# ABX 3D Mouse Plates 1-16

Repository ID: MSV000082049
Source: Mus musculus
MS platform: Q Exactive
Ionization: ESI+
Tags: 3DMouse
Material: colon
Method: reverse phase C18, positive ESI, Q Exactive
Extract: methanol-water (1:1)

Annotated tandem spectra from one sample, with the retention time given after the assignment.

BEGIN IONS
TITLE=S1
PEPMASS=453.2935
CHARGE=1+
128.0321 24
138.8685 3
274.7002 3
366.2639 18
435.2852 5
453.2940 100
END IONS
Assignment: The ion is C22H42N2NaO6+. Estimated probability 0.97. Retention 6.2 min.
Assigned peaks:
m/z 453.2940 C22H42N2NaO6+ precursor
m/z 435.2852 C22H40N2NaO5+ (H2O lost)
m/z 366.2639 C21H36NO4+ (CH6NNaO2 lost)
m/z 128.0321 C3H7NNaO3+
Structure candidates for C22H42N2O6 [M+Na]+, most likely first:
N-3-hydroxy-13-methyl-hexadecanoyl glycyl-serine, CC(C)CCCCCCCCCCCC(O)CC(=O)NCC(=O)NC(CO)C(=O)O (0.12)
not listed (0.88)

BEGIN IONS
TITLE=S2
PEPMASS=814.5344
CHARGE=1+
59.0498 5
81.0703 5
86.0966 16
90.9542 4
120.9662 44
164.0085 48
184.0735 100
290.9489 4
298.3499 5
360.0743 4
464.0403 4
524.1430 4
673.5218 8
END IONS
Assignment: The ion is C45H78NNaO8P+. Another ion of the same compound would help confirm this. Estimated probability 0.94. Retention 8.9 min.
Assigned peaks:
m/z 164.0085 C2H8NNaO4P+
m/z 86.0966 C5H12N+
m/z 81.0703 C6H9+
m/z 59.0498 C3H7O+

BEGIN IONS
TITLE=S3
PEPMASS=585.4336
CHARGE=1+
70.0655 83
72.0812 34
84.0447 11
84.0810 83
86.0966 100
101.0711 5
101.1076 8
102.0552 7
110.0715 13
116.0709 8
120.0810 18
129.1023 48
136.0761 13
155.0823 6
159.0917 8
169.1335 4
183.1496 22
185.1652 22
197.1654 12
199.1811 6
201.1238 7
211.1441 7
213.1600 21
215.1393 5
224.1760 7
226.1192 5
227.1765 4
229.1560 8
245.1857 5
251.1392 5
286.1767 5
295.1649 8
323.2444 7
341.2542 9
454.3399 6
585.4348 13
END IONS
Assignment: Likely formula C29H56N6O6 ([M+H]+, ion C29H57N6O6+). Estimated probability 0.99. Retention 3.1 min.
Assigned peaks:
m/z 585.4348 C29H57N6O6+ precursor
m/z 454.3399 C23H44N5O4+
m/z 341.2542 C17H33N4O3+
m/z 295.1649 C15H23N2O4+
m/z 286.1767 C13H24N3O4+
m/z 251.1392 C13H19N2O3+
m/z 245.1857 C12H25N2O3+
m/z 229.1560 C11H21N2O3+
m/z 227.1765 C12H23N2O2+
m/z 226.1192 C10H16N3O3+
m/z 224.1760 C12H22N3O+
m/z 215.1393 C10H19N2O3+
m/z 213.1600 C11H21N2O2+
m/z 211.1441 C11H19N2O2+
m/z 201.1238 C9H17N2O3+
m/z 199.1811 C11H23N2O+
m/z 197.1654 C11H21N2O+
m/z 185.1652 C10H21N2O+
m/z 183.1496 C10H19N2O+
m/z 169.1335 C9H17N2O+
m/z 159.0917 C10H11N2+
m/z 155.0823 C7H11N2O2+
m/z 136.0761 C8H10NO+
m/z 120.0810 C8H10N+
m/z 116.0709 C5H10NO2+
m/z 110.0715 C5H8N3+
m/z 102.0552 C4H8NO2+
m/z 101.1076 C5H13N2+
m/z 101.0711 C4H9N2O+
m/z 86.0966 C5H12N+
m/z 84.0810 C5H10N+
m/z 84.0447 C4H6NO+
m/z 72.0812 C4H10N+
m/z 70.0655 C4H8N+

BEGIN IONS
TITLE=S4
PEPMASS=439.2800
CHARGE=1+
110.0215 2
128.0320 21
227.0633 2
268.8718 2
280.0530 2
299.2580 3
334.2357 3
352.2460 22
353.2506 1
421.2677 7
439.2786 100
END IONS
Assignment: Likely formula C21H40N2O6 ([M+Na]+, ion C21H40N2NaO6+). Class: Carboxylic acids and derivatives. Estimated probability 0.99. Retention 5.9 min.
Assigned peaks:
m/z 439.2786 C21H40N2NaO6+ precursor
m/z 421.2677 C21H38N2NaO5+ (H2O lost)
m/z 352.2460 C18H35NNaO4+ (C3H5NO2 lost)
m/z 334.2357 C18H33NNaO3+
m/z 299.2580 C18H35O3+
m/z 227.0633 C7H12N2NaO5+
m/z 128.0320 C3H7NNaO3+
m/z 110.0215 C3H5NNaO2+
Structure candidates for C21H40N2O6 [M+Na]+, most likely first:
CCCCCCCCCCCCCC(O)CC(=O)NCC(=O)NC(CO)C(=O)O (in silico) (0.07)
CC(C)CCCCCCCCCCC(O)CC(=O)NCC(=O)NC(CO)C(=O)O (in silico) (0.05)
not listed (0.88)

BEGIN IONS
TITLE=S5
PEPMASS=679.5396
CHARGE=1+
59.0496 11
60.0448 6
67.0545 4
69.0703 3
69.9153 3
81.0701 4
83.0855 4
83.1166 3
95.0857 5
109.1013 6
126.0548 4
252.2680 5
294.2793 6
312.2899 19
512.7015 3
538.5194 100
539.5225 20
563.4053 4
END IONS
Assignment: Likely formula C36H75N2O7P ([M+H]+, ion C36H76N2O7P+). Class: Organic phosphoric acids and derivatives. Estimated probability 0.94. Retention 8.8 min.
Assigned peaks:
m/z 538.5194 C34H68NO3+
m/z 312.2899 C19H38NO2+
m/z 294.2793 C19H36NO+
m/z 252.2680 C17H34N+
m/z 109.1013 C8H13+
m/z 95.0857 C7H11+
m/z 81.0701 C6H9+
m/z 67.0545 C5H7+
m/z 60.0448 C2H6NO+
m/z 59.0496 C3H7O+

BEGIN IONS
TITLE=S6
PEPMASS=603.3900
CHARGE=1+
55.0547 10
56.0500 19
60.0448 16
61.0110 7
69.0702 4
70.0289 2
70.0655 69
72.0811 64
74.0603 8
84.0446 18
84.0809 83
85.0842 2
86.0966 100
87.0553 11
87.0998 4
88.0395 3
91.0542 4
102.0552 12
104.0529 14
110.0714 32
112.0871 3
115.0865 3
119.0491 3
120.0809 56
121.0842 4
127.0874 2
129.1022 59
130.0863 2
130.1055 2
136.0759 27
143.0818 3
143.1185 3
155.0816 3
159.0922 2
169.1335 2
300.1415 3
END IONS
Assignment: The ion is C31H51N6O6+. Estimated probability 0.99. Retention 4.4 min.
Assigned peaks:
m/z 136.0759 C8H10NO+
m/z 120.0809 C8H10N+
m/z 110.0714 C5H8N3+
m/z 102.0552 C4H8NO2+
m/z 91.0542 C7H7+
m/z 87.0553 C3H7N2O+
m/z 86.0966 C5H12N+
m/z 84.0809 C5H10N+
m/z 84.0446 C4H6NO+
m/z 74.0603 C3H8NO+
m/z 72.0811 C4H10N+
m/z 70.0655 C4H8N+
m/z 60.0448 C2H6NO+
m/z 56.0500 C3H6N+
m/z 55.0547 C4H7+

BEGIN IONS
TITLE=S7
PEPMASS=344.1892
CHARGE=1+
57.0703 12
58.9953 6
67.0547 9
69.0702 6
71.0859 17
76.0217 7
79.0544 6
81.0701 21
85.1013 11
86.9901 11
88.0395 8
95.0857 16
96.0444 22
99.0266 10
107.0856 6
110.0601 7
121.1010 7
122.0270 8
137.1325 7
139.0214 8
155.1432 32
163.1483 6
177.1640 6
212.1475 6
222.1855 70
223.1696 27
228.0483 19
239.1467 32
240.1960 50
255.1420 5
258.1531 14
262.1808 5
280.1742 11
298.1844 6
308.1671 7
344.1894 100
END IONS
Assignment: Likely formula C17H29NO4S ([M+H]+, ion C17H30NO4S+). Estimated probability 0.77. Retention 4.7 min.
Assigned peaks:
m/z 344.1894 C17H30NO4S+ precursor
m/z 308.1671 C17H26NO2S+ (2 H2O lost)
m/z 298.1844 C16H28NO2S+ (CH2O2 lost)
m/z 280.1742 C16H26NOS+ (CH2O2 + H2O lost)
m/z 262.1808 C16H24NO2+ (CH6O2S lost)
m/z 258.1531 C13H24NO2S+ (C4H6O2 lost)
m/z 255.1420 C14H23O2S+ (C3H7NO2 lost)
m/z 240.1960 C14H26NO2+
m/z 239.1467 C14H23OS+
m/z 223.1696 C14H23O2+
m/z 222.1855 C14H24NO+
m/z 212.1475 C12H22NS+
m/z 177.1640 C13H21+
m/z 163.1483 C12H19+
m/z 155.1432 C10H19O+
m/z 139.0214 C7H7OS+
m/z 137.1325 C10H17+
m/z 122.0270 C3H8NO2S+
m/z 121.1010 C9H13+
m/z 110.0601 C6H8NO+
m/z 107.0856 C8H11+
m/z 99.0266 C5H7S+
m/z 96.0444 C5H6NO+
m/z 95.0857 C7H11+
m/z 88.0395 C3H6NO2+
m/z 86.9901 C3H3OS+
m/z 85.1013 C6H13+
m/z 81.0701 C6H9+
m/z 79.0544 C6H7+
m/z 76.0217 C2H6NS+
m/z 71.0859 C5H11+
m/z 69.0702 C5H9+
m/z 67.0547 C5H7+
m/z 58.9953 C2H3S+
m/z 57.0703 C4H9+

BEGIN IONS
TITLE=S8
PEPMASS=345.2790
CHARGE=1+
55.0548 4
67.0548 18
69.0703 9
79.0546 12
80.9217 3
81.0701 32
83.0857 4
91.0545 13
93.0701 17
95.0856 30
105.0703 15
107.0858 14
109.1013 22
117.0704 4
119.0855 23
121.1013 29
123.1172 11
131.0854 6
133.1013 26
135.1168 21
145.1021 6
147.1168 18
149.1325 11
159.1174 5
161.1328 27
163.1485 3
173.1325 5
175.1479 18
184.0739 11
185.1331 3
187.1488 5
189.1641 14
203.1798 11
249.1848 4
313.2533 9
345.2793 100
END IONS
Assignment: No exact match. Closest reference: FA 22:5 ([M+H]+ 331.2632), shifted by +14.0157 (+CH2). Likely C23H36O2, observed as [M+H]+. Probably one more CH2 (methylated form or homolog); the site is not known. The formula is firmer than the structure. Retention 8.8 min.
Assigned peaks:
m/z 345.2793 C23H37O2+ precursor
m/z 313.2533 C22H33O+ (CH4O lost)
m/z 249.1848 C16H25O2+ (C7H12 lost)
m/z 203.1798 C15H23+
m/z 189.1641 C14H21+
m/z 187.1488 C14H19+
m/z 175.1479 C13H19+
m/z 173.1325 C13H17+
m/z 163.1485 C12H19+
m/z 161.1328 C12H17+
m/z 159.1174 C12H15+
m/z 149.1325 C11H17+
m/z 147.1168 C11H15+
m/z 145.1021 C11H13+
m/z 135.1168 C10H15+
m/z 133.1013 C10H13+
m/z 131.0854 C10H11+
m/z 123.1172 C9H15+
m/z 121.1013 C9H13+
m/z 119.0855 C9H11+
m/z 117.0704 C9H9+
m/z 109.1013 C8H13+
m/z 107.0858 C8H11+
m/z 105.0703 C8H9+
m/z 95.0856 C7H11+
m/z 93.0701 C7H9+
m/z 91.0545 C7H7+
m/z 83.0857 C6H11+
m/z 81.0701 C6H9+
m/z 79.0546 C6H7+

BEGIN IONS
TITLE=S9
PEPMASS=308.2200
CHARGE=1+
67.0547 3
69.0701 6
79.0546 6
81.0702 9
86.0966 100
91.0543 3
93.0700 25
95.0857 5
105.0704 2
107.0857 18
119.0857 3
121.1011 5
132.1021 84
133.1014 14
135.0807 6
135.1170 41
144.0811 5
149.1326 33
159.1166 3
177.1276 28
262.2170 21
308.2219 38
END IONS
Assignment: The ion is C18H30NO3+. Estimated probability 1.00. Retention 4.1 min.
Assigned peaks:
m/z 308.2219 C18H30NO3+ precursor
m/z 262.2170 C17H28NO+ (CH2O2 lost)
m/z 177.1276 C12H17O+
m/z 149.1326 C11H17+
m/z 144.0811 C10H10N+
m/z 135.1170 C10H15+
m/z 135.0807 C9H11O+
m/z 133.1014 C10H13+
m/z 132.1021 C6H14NO2+
m/z 121.1011 C9H13+
m/z 107.0857 C8H11+
m/z 95.0857 C7H11+
m/z 93.0700 C7H9+
m/z 86.0966 C5H12N+
m/z 81.0702 C6H9+
m/z 79.0546 C6H7+
m/z 69.0701 C5H9+
Structure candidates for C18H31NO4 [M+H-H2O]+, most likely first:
N-[[3-Hydroxy-2-(2-pentenyl)cyclopentyl]acetyl]isoleucine, CCC=CCC1C(O)CCC1CC(=O)NC(C(=O)O)C(C)CC (0.20)
not listed (0.80)

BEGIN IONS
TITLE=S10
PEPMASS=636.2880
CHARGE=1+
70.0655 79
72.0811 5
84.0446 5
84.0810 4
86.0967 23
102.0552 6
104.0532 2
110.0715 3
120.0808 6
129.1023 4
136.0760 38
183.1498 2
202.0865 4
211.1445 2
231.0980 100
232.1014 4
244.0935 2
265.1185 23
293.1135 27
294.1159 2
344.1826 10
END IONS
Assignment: Likely formula C29H41N5O11 ([M+H]+, ion C29H42N5O11+). Estimated probability 0.96. Retention 2.7 min.
Assigned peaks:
m/z 344.1826 C15H26N3O6+
m/z 293.1135 C14H17N2O5+
m/z 265.1185 C13H17N2O4+
m/z 231.0980 C9H15N2O5+
m/z 202.0865 C12H12NO2+
m/z 136.0760 C8H10NO+
m/z 120.0808 C8H10N+
m/z 102.0552 C4H8NO2+
m/z 86.0967 C5H12N+
m/z 84.0810 C5H10N+
m/z 84.0446 C4H6NO+
m/z 72.0811 C4H10N+
m/z 70.0655 C4H8N+

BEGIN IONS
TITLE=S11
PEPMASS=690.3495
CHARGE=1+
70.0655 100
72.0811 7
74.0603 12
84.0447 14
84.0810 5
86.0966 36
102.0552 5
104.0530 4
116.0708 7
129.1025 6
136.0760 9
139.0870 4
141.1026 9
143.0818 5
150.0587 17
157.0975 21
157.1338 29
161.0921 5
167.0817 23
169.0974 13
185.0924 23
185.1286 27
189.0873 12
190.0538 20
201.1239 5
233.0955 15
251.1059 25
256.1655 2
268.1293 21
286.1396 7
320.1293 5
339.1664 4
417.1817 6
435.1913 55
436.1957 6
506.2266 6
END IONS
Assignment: Likely formula C29H51N7O10S ([M+H]+, ion C29H52N7O10S+). Estimated probability 0.94. Retention 2.6 min.
Assigned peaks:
m/z 435.1913 C17H31N4O7S+
m/z 417.1817 C17H29N4O6S+
m/z 286.1396 C12H20N3O5+
m/z 268.1293 C12H18N3O4+
m/z 251.1059 C9H19N2O4S+
m/z 201.1239 C9H17N2O3+
m/z 190.0538 C7H12NO3S+
m/z 189.0873 C7H13N2O4+
m/z 185.1286 C9H17N2O2+
m/z 185.0924 C8H13N2O3+
m/z 169.0974 C8H13N2O2+
m/z 167.0817 C8H11N2O2+
m/z 161.0921 C6H13N2O3+
m/z 157.1338 C8H17N2O+
m/z 157.0975 C7H13N2O2+
m/z 150.0587 C5H12NO2S+
m/z 143.0818 C6H11N2O2+
m/z 141.1026 C7H13N2O+
m/z 139.0870 C7H11N2O+
m/z 136.0760 C8H10NO+
m/z 116.0708 C5H10NO2+
m/z 104.0530 C4H10NS+
m/z 102.0552 C4H8NO2+
m/z 86.0966 C5H12N+
m/z 84.0810 C5H10N+
m/z 84.0447 C4H6NO+
m/z 74.0603 C3H8NO+
m/z 72.0811 C4H10N+
m/z 70.0655 C4H8N+

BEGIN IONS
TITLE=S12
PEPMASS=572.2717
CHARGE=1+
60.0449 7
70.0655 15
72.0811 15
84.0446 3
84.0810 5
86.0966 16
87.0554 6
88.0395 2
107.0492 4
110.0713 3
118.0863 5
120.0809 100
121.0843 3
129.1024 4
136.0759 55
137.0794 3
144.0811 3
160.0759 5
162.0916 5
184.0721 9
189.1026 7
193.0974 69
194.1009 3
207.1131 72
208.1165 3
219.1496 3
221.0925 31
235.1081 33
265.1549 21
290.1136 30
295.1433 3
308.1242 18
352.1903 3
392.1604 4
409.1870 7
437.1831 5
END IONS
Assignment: Likely formula C28H37N5O8 ([M+H]+, ion C28H38N5O8+). Estimated probability 0.99. Retention 3.0 min.
Assigned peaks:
m/z 437.1831 C23H25N4O5+
m/z 308.1242 C14H18N3O5+
m/z 290.1136 C14H16N3O4+
m/z 265.1549 C14H21N2O3+
m/z 235.1081 C12H15N2O3+
m/z 221.0925 C11H13N2O3+
m/z 207.1131 C11H15N2O2+
m/z 193.0974 C10H13N2O2+
m/z 189.1026 C11H13N2O+
m/z 184.0721 C7H10N3O3+
m/z 162.0916 C10H12NO+
m/z 160.0759 C10H10NO+
m/z 136.0759 C8H10NO+
m/z 120.0809 C8H10N+
m/z 118.0863 C5H12NO2+
m/z 87.0554 C3H7N2O+
m/z 86.0966 C5H12N+
m/z 84.0810 C5H10N+
m/z 72.0811 C4H10N+
m/z 70.0655 C4H8N+
m/z 60.0449 C2H6NO+
Structure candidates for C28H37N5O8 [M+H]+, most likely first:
CC(C)C(NC(=O)C(Cc1ccccc1)NC(=O)C(CO)NC(=O)C(Cc1ccc(O)cc1)NC(=O)CN)C(=O)O (in silico) (0.21)
not listed (0.79)

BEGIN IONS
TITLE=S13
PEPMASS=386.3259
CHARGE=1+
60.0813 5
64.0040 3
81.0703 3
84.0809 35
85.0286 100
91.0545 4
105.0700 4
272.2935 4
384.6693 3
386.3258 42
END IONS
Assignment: The ion is C22H44NO4+. Estimated probability 0.99. Retention 6.1 min.
Assigned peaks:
m/z 386.3258 C22H44NO4+ precursor
m/z 91.0545 C7H7+
m/z 85.0286 C4H5O2+
m/z 84.0809 C5H10N+
m/z 60.0813 C3H10N+
